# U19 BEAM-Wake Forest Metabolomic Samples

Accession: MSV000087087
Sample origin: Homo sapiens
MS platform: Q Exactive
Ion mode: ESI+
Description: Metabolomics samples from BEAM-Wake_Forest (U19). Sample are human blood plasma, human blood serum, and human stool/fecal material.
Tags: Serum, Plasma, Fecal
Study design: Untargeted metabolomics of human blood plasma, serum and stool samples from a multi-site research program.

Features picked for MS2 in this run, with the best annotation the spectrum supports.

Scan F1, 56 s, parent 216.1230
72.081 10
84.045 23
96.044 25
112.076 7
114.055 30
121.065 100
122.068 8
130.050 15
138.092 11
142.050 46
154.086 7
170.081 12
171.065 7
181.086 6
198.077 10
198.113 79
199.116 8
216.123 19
Likely formula C10H17NO4 ([M+H]+, ion C10H18NO4+). (p = 0.97).
Peaks:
  216.123 = C10H18NO4+ precursor
  198.113 = C10H16NO3+
  181.086 = C10H13O3+
  171.065 = C8H11O4+
  170.081 = C8H12NO3+
  154.086 = C8H12NO2+
  142.050 = C6H8NO3+
  138.092 = C8H12NO+
  130.050 = C5H8NO3+
  121.065 = C8H9O+
  114.055 = C5H8NO2+
  112.076 = C6H10NO+
  96.044 = C5H6NO+
  84.045 = C4H6NO+
  72.081 = C4H10N+
Candidates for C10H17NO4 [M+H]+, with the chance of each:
  CC(C)(O)CCN1C(=O)CCC1C(=O)O 0.42
  not listed 0.58

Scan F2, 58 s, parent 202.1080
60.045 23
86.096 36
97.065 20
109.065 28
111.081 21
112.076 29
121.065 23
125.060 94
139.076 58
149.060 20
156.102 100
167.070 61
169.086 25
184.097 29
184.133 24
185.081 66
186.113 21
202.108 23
Composition C9H16NO4+; not identified further. (p = 0.99).
Peaks:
  202.108 = C9H16NO4+ precursor
  185.081 = C9H13O4+
  184.097 = C9H14NO3+
  167.070 = C9H11O3+
  156.102 = C8H14NO2+
  149.060 = C9H9O2+
  139.076 = C8H11O2+
  125.060 = C7H9O2+
  121.065 = C8H9O+
  111.081 = C7H11O+
  109.065 = C7H9O+
  97.065 = C6H9O+

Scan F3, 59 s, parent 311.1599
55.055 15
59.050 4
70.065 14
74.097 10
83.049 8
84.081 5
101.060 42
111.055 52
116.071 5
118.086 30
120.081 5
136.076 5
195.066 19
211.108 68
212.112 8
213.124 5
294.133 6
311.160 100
Ion C15H23N2O5+; neutral C15H22N2O5, RDBE 6; structure open.
Peaks:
  311.160 = C15H23N2O5+ precursor
  213.124 = C10H17N2O3+
  211.108 = C10H15N2O3+
  195.066 = C10H11O4+
  136.076 = C8H10NO+
  120.081 = C8H10N+
  118.086 = C5H12NO2+
  116.071 = C5H10NO2+
  111.055 = C5H7N2O+
  101.060 = C5H9O2+
  84.081 = C5H10N+
  83.049 = C5H7O+
  74.097 = C4H12N+
  70.065 = C4H8N+
  59.050 = C3H7O+
  55.055 = C4H7+

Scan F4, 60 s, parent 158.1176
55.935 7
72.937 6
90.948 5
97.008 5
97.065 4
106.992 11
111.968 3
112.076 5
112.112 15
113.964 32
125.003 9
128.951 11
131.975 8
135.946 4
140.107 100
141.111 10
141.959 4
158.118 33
Composition C8H16NO2+; not identified further. (p = 1.00).
Peaks:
  158.118 = C8H16NO2+ precursor
  140.107 = C8H14NO+
  112.112 = C7H14N+
  112.076 = C6H10NO+
  97.065 = C6H9O+

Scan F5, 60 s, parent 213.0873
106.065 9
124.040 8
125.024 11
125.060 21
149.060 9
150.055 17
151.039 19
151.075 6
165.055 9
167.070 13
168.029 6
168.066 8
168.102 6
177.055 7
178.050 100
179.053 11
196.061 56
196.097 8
Likely formula C9H9NO4 ([M+NH4]+, ion C9H13N2O4+). (p = 0.75).
Peaks:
  196.061 = C9H10NO4+
  178.050 = C9H8NO3+
  168.066 = C8H10NO3+
  168.029 = C7H6NO4+
  151.039 = C8H7O3+
  150.055 = C8H8NO2+
  125.060 = C7H9O2+
  125.024 = C6H5O3+
  124.040 = C6H6NO2+
  106.065 = C7H8N+
Candidates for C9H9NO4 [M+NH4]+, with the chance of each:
  N-Acetyl Mesalazine, CC(=O)Nc1ccc(O)c(C(=O)O)c1 0.06
  2-Hydroxy-7-methoxy-2H-1,4-benzoxazin-3(4H)-one, COc1ccc2c(c1)OC(O)C(=O)N2 0.04
  not listed 0.90

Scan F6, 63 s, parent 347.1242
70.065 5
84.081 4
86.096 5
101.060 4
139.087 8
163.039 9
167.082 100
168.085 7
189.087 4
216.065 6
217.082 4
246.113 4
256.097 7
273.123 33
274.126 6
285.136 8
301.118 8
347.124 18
Likely formula C17H18N2O6 ([M+H]+, ion C17H19N2O6+). (p = 0.93).
Peaks:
  347.124 = C17H19N2O6+ precursor
  301.118 = C16H17N2O4+
  273.123 = C15H17N2O3+
  256.097 = C15H14NO3+
  246.113 = C14H16NO3+
  217.082 = C8H13N2O5+
  216.065 = C12H10NO3+
  189.087 = C7H13N2O4+
  167.082 = C8H11N2O2+
  163.039 = C9H7O3+
  139.087 = C7H11N2O+
  86.096 = C5H12N+
  70.065 = C4H8N+

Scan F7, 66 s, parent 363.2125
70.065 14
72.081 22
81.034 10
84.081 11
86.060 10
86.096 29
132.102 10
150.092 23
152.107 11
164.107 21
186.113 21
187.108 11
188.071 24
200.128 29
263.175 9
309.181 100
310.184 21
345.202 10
Likely formula C16H30N2O7 ([M+H]+, ion C16H31N2O7+). (p = 0.82).
Peaks:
  345.202 = C16H29N2O6+
  309.181 = C16H25N2O4+
  263.175 = C15H23N2O2+
  200.128 = C10H18NO3+
  188.071 = C11H10NO2+
  187.108 = C8H15N2O3+
  186.113 = C9H16NO3+
  164.107 = C10H14NO+
  152.107 = C9H14NO+
  150.092 = C9H12NO+
  132.102 = C6H14NO2+
  86.096 = C5H12N+
  86.060 = C4H8NO+
  84.081 = C5H10N+
  81.034 = C5H5O+
  72.081 = C4H10N+
  70.065 = C4H8N+

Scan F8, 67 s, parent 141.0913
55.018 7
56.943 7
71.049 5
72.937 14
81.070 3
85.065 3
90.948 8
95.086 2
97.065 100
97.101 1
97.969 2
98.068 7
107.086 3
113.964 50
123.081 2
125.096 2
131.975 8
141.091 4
Composition C8H13O2+; not identified further. (p = 1.00).
Peaks:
  141.091 = C8H13O2+ precursor
  97.065 = C6H9O+
  71.049 = C4H7O+
  55.018 = C3H3O+
Candidates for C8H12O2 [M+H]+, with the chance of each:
  ethenyl hex-2-enoate, C=COC(=O)C=CCCC 0.23
  6-ethenoxyhex-1-en-3-one, C=COCCCC(=O)C=C 0.07
  CCCC=CC(=O)CC=O (in silico) 0.05
  5-oxooct-6-enal, CC=CC(=O)CCCC=O 0.04
  ethenyl 4-methylpent-2-enoate, C=COC(=O)C=CC(C)C 0.04
  not listed 0.57

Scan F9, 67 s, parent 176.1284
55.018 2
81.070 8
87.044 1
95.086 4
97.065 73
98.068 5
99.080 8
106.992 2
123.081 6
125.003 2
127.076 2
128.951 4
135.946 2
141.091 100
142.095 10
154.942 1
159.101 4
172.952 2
Likely formula C8H14O3 ([M+NH4]+, ion C8H18NO3+). (p = 0.96).
Peaks:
  159.101 = C8H15O3+
  141.091 = C8H13O2+
  123.081 = C8H11O+
  99.080 = C6H11O+
  97.065 = C6H9O+
  95.086 = C7H11+
  81.070 = C6H9+
Candidates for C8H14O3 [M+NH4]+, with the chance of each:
  5-ethyl-5-[(1R)-1-hydroxyethyl]oxolan-2-one, CCC1(C(C)O)CCC(=O)O1 0.05
  4-ethyl-5-oxohexanoic acid, CCC(CCC(=O)O)C(C)=O 0.05
  6-(1-hydroxyethyl)-5-methyloxan-2-one, CC(O)C1OC(=O)CCC1C 0.04
  not listed 0.86

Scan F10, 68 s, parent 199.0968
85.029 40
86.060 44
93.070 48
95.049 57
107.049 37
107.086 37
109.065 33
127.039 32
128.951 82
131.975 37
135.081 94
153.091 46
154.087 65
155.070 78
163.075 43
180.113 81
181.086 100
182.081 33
Composition C10H15O4+; not identified further. (p = 0.99).
Peaks:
  181.086 = C10H13O3+
  163.075 = C10H11O2+
  155.070 = C8H11O3+
  153.091 = C9H13O2+
  135.081 = C9H11O+
  127.039 = C6H7O3+
  109.065 = C7H9O+
  107.086 = C8H11+
  107.049 = C7H7O+
  95.049 = C6H7O+
  93.070 = C7H9+
  85.029 = C4H5O2+

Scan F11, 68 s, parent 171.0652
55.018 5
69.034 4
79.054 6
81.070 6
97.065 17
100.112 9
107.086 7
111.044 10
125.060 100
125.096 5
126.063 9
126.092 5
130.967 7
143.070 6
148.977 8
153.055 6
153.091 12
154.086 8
Likely formula C8H10O4 ([M+H]+, ion C8H11O4+). (p = 0.93).
Peaks:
  153.055 = C8H9O3+
  143.070 = C7H11O3+
  125.060 = C7H9O2+
  111.044 = C6H7O2+
  97.065 = C6H9O+
  81.070 = C6H9+
  79.054 = C6H7+
  55.018 = C3H3O+

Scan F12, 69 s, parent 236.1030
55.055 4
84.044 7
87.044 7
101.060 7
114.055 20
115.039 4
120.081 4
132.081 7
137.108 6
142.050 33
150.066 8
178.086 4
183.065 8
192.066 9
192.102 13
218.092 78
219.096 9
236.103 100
Likely formula C11H13N3O3 ([M+H]+, ion C11H14N3O3+). (p = 0.71).
Peaks:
  236.103 = C11H14N3O3+ precursor
  218.092 = C11H12N3O2+
  192.066 = C10H10NO3+
  178.086 = C10H12NO2+
  150.066 = C7H8N3O+
  142.050 = C6H8NO3+
  137.108 = C8H13N2+
  132.081 = C9H10N+
  120.081 = C8H10N+
  115.039 = C5H7O3+
  114.055 = C5H8NO2+
  101.060 = C5H9O2+
  87.044 = C4H7O2+
  84.044 = C4H6NO+
  55.055 = C4H7+
Candidates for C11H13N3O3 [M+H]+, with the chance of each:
  4-[(2-oxo-1,3-dihydrobenzimidazol-5-yl)amino]butanoic acid, O=C(O)CCCNc1ccc2[nH]c(=O)[nH]c2c1 0.17
  not listed 0.83

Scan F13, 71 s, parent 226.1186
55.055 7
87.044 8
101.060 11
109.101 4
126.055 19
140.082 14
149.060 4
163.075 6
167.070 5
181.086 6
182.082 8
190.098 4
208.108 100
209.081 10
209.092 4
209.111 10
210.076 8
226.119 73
Likely formula C10H15N3O3 ([M+H]+, ion C10H16N3O3+). (p = 0.93).
Peaks:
  226.119 = C10H16N3O3+ precursor
  208.108 = C10H14N3O2+
  190.098 = C10H12N3O+
  182.082 = C9H12NO3+
  167.070 = C9H11O3+
  149.060 = C9H9O2+
  140.082 = C6H10N3O+
  126.055 = C6H8NO2+
  101.060 = C5H9O2+
  87.044 = C4H7O2+
  55.055 = C4H7+

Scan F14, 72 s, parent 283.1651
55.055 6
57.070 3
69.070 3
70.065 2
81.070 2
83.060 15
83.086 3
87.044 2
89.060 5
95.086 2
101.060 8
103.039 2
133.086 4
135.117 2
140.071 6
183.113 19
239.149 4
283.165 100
Best ion formula, uncertain: C14H23N2O4+. (p = 0.64).
Peaks:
  283.165 = C14H23N2O4+ precursor
  183.113 = C9H15N2O2+
  140.071 = C7H10NO2+
  135.117 = C10H15+
  103.039 = C4H7O3+
  101.060 = C5H9O2+
  95.086 = C7H11+
  87.044 = C4H7O2+
  83.086 = C6H11+
  83.060 = C4H7N2+
  81.070 = C6H9+
  70.065 = C4H8N+
  69.070 = C5H9+
  57.070 = C4H9+
  55.055 = C4H7+

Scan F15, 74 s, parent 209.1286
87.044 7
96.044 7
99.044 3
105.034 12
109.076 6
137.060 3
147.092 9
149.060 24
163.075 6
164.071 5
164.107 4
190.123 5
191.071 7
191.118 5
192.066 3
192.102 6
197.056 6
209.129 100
Composition C11H17N2O2+; not identified further. (p = 0.98).
Peaks:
  209.129 = C11H17N2O2+ precursor
  192.102 = C11H14NO2+
  191.118 = C11H15N2O+
  164.107 = C10H14NO+
  164.071 = C9H10NO2+
  163.075 = C10H11O2+
  149.060 = C9H9O2+
  147.092 = C9H11N2+
  137.060 = C8H9O2+
  109.076 = C6H9N2+
  105.034 = C7H5O+
  99.044 = C5H7O2+
  96.044 = C5H6NO+
  87.044 = C4H7O2+

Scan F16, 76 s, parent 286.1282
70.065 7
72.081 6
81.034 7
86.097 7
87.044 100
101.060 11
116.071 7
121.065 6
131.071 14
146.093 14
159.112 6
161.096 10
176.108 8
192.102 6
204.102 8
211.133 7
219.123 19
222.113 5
Composition C13H20NO6+; not identified further. (p = 0.96).
Peaks:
  222.113 = C12H16NO3+
  219.123 = C10H19O5+
  211.133 = C12H19O3+
  204.102 = C12H14NO2+
  192.102 = C11H14NO2+
  176.108 = C11H14NO+
  161.096 = C11H13O+
  131.071 = C6H11O3+
  121.065 = C8H9O+
  116.071 = C5H10NO2+
  101.060 = C5H9O2+
  87.044 = C4H7O2+
  86.097 = C5H12N+
  81.034 = C5H5O+
  72.081 = C4H10N+
  70.065 = C4H8N+

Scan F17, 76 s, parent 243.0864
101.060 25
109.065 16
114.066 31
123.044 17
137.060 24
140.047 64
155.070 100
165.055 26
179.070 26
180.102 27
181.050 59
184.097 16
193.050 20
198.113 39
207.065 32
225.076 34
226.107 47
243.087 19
C11H15O6+ fits the precursor and fragments; [M+H]+ of C11H14O6. Structure not assigned.
Peaks:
  243.087 = C11H15O6+ precursor
  225.076 = C11H13O5+
  207.065 = C11H11O4+
  193.050 = C10H9O4+
  181.050 = C9H9O4+
  179.070 = C10H11O3+
  165.055 = C9H9O3+
  155.070 = C8H11O3+
  140.047 = C7H8O3+•
  137.060 = C8H9O2+
  123.044 = C7H7O2+
  109.065 = C7H9O+
  101.060 = C5H9O2+

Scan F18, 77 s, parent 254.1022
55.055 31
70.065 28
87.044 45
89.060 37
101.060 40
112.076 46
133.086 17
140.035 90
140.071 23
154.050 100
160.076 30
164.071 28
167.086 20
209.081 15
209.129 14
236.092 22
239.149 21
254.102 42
Likely formula C12H15NO5 ([M+H]+, ion C12H16NO5+). (p = 0.92).
Peaks:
  254.102 = C12H16NO5+ precursor
  236.092 = C12H14NO4+
  209.081 = C11H13O4+
  164.071 = C9H10NO2+
  160.076 = C10H10NO+
  154.050 = C7H8NO3+
  140.071 = C7H10NO2+
  140.035 = C6H6NO3+
  133.086 = C6H13O3+
  112.076 = C6H10NO+
  101.060 = C5H9O2+
  89.060 = C4H9O2+
  87.044 = C4H7O2+
  70.065 = C4H8N+
  55.055 = C4H7+

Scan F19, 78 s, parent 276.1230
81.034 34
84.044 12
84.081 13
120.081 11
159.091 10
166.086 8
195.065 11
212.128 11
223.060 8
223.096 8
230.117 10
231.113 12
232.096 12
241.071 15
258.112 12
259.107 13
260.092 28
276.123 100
Composition C15H18NO4+; not identified further. (p = 0.95).
Peaks:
  276.123 = C15H18NO4+ precursor
  260.092 = C14H14NO4+
  258.112 = C15H16NO3+
  232.096 = C13H14NO3+
  230.117 = C14H16NO2+
  223.096 = C12H15O4+
  195.065 = C10H11O4+
  166.086 = C9H12NO2+
  120.081 = C8H10N+
  84.081 = C5H10N+
  84.044 = C4H6NO+
  81.034 = C5H5O+

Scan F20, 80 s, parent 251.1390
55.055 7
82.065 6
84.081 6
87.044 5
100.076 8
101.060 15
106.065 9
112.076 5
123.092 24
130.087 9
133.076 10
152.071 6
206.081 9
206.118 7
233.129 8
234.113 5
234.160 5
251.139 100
Likely formula C13H18N2O3 ([M+H]+, ion C13H19N2O3+). (p = 0.85).
Peaks:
  251.139 = C13H19N2O3+ precursor
  234.113 = C13H16NO3+
  233.129 = C13H17N2O2+
  206.118 = C12H16NO2+
  206.081 = C11H12NO3+
  152.071 = C8H10NO2+
  133.076 = C8H9N2+
  130.087 = C6H12NO2+
  123.092 = C7H11N2+
  112.076 = C6H10NO+
  106.065 = C7H8N+
  101.060 = C5H9O2+
  100.076 = C5H10NO+
  87.044 = C4H7O2+
  84.081 = C5H10N+
  82.065 = C5H8N+
  55.055 = C4H7+

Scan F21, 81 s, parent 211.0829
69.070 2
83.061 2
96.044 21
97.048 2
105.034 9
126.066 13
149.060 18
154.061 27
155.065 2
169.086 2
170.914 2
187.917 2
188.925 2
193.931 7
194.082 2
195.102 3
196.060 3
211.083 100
Likely formula C8H10N4O3 ([M+H]+, ion C8H11N4O3+). (p = 0.98).
Peaks:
  211.083 = C8H11N4O3+ precursor
  196.060 = C7H8N4O3+•
  154.061 = C6H8N3O2+
  126.066 = C5H8N3O+
  96.044 = C5H6NO+
  83.061 = C4H7N2+
  69.070 = C5H9+
Candidates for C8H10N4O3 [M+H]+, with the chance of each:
  1,3,7-trimethyluric acid, Cn1c(=O)c2c(nc(O)n2C)n(C)c1=O 0.41
  1,7,9-trimethyl-3H-purine-2,6,8-trione, Cn1c(=O)[nH]c2c(c1=O)n(C)c(=O)n2C 0.12
  1,3,9-trimethyluric acid, Cn1c(=O)c2[nH]c(=O)n(C)c2n(C)c1=O 0.10
  not listed 0.37

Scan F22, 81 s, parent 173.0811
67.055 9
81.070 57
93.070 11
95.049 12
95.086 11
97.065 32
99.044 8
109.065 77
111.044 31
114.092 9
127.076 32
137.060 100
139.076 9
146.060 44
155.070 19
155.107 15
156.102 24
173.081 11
Composition C8H13O4+; not identified further. (p = 1.00).
Peaks:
  173.081 = C8H13O4+ precursor
  155.070 = C8H11O3+
  137.060 = C8H9O2+
  127.076 = C7H11O2+
  111.044 = C6H7O2+
  109.065 = C7H9O+
  99.044 = C5H7O2+
  97.065 = C6H9O+
  95.086 = C7H11+
  95.049 = C6H7O+
  93.070 = C7H9+
  81.070 = C6H9+
  67.055 = C5H7+

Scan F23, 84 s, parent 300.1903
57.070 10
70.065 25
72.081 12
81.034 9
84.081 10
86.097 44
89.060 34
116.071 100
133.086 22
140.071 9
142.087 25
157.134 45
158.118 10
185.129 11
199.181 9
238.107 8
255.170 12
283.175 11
Likely formula C14H25N3O4 ([M+H]+, ion C14H26N3O4+). (p = 0.93).
Peaks:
  255.170 = C13H23N2O3+
  199.181 = C11H23N2O+
  185.129 = C9H17N2O2+
  158.118 = C8H16NO2+
  157.134 = C8H17N2O+
  142.087 = C7H12NO2+
  140.071 = C7H10NO2+
  116.071 = C5H10NO2+
  86.097 = C5H12N+
  84.081 = C5H10N+
  81.034 = C5H5O+
  72.081 = C4H10N+
  70.065 = C4H8N+
  57.070 = C4H9+
Candidates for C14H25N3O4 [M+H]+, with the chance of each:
  Ala-Ile-Pro, CCC(C)C(NC(=O)C(C)N)C(=O)N1CCCC1C(=O)O 0.07
  Leu-Ala-Pro, CC(C)CC(N)C(=O)NC(C)C(=O)N1CCCC1C(=O)O 0.07
  Ala-Leu-Pro, CC(C)CC(NC(=O)C(C)N)C(=O)N1CCCC1C(=O)O 0.03
  Ile-Ala-Pro, CCC(C)C(N)C(=O)NC(C)C(=O)N1CCCC1C(=O)O 0.03
  not listed 0.80

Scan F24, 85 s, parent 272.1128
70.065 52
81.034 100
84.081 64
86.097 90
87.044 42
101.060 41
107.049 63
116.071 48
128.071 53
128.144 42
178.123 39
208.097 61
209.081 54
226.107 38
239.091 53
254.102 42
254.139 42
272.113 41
Likely formula C12H17NO6 ([M+H]+, ion C12H18NO6+). (p = 0.85).
Peaks:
  272.113 = C12H18NO6+ precursor
  254.102 = C12H16NO5+
  226.107 = C11H16NO4+
  209.081 = C11H13O4+
  208.097 = C11H14NO3+
  128.071 = C6H10NO2+
  116.071 = C5H10NO2+
  107.049 = C7H7O+
  101.060 = C5H9O2+
  87.044 = C4H7O2+
  86.097 = C5H12N+
  84.081 = C5H10N+
  81.034 = C5H5O+
  70.065 = C4H8N+

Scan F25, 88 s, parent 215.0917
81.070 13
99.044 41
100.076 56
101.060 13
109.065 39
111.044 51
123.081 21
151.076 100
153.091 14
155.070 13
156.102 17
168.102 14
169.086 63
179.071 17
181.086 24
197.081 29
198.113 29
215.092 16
Likely formula C10H14O5 ([M+H]+, ion C10H15O5+). (p = 0.95).
Peaks:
  215.092 = C10H15O5+ precursor
  197.081 = C10H13O4+
  179.071 = C10H11O3+
  169.086 = C9H13O3+
  155.070 = C8H11O3+
  153.091 = C9H13O2+
  151.076 = C9H11O2+
  123.081 = C8H11O+
  111.044 = C6H7O2+
  109.065 = C7H9O+
  101.060 = C5H9O2+
  99.044 = C5H7O2+
  81.070 = C6H9+

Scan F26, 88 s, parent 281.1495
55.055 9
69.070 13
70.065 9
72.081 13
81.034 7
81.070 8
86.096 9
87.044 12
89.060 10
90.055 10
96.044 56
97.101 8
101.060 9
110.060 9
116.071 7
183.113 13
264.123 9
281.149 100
Likely formula C14H20N2O4 ([M+H]+, ion C14H21N2O4+). (p = 0.72).
Peaks:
  281.149 = C14H21N2O4+ precursor
  264.123 = C14H18NO4+
  183.113 = C9H15N2O2+
  116.071 = C5H10NO2+
  110.060 = C6H8NO+
  101.060 = C5H9O2+
  97.101 = C7H13+
  96.044 = C5H6NO+
  90.055 = C3H8NO2+
  87.044 = C4H7O2+
  86.096 = C5H12N+
  81.070 = C6H9+
  81.034 = C5H5O+
  72.081 = C4H10N+
  70.065 = C4H8N+
  69.070 = C5H9+
  55.055 = C4H7+

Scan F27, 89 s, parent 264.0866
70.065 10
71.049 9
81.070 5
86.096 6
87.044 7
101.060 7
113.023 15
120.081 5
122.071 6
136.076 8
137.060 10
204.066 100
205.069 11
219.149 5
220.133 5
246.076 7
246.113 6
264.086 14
Likely formula C13H13NO5 ([M+H]+, ion C13H14NO5+). (p = 0.76).
Peaks:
  264.086 = C13H14NO5+ precursor
  246.076 = C13H12NO4+
  204.066 = C11H10NO3+
  137.060 = C8H9O2+
  136.076 = C8H10NO+
  120.081 = C8H10N+
  113.023 = C5H5O3+
  101.060 = C5H9O2+
  87.044 = C4H7O2+
  81.070 = C6H9+
  71.049 = C4H7O+
  70.065 = C4H8N+

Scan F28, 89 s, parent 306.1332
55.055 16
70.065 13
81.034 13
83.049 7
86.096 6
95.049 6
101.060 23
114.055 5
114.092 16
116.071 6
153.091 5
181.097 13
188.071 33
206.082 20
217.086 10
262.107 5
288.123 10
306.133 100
Best ion formula, uncertain: C16H20NO5+. (p = 0.82).
Peaks:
  306.133 = C16H20NO5+ precursor
  288.123 = C16H18NO4+
  262.107 = C14H16NO4+
  217.086 = C13H13O3+
  206.082 = C11H12NO3+
  188.071 = C11H10NO2+
  153.091 = C9H13O2+
  116.071 = C5H10NO2+
  114.092 = C6H12NO+
  114.055 = C5H8NO2+
  101.060 = C5H9O2+
  95.049 = C6H7O+
  86.096 = C5H12N+
  83.049 = C5H7O+
  81.034 = C5H5O+
  70.065 = C4H8N+
  55.055 = C4H7+

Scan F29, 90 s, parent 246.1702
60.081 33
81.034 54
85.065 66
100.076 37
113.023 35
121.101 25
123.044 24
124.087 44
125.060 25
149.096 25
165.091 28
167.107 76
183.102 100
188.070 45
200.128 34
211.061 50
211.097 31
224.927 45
Composition C12H24NO4+; not identified further. (p = 0.98).
Peaks:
  200.128 = C10H18NO3+
  183.102 = C10H15O3+
  167.107 = C10H15O2+
  165.091 = C10H13O2+
  149.096 = C10H13O+
  125.060 = C7H9O2+
  123.044 = C7H7O2+
  121.101 = C9H13+
  113.023 = C5H5O3+
  85.065 = C5H9O+
  81.034 = C5H5O+
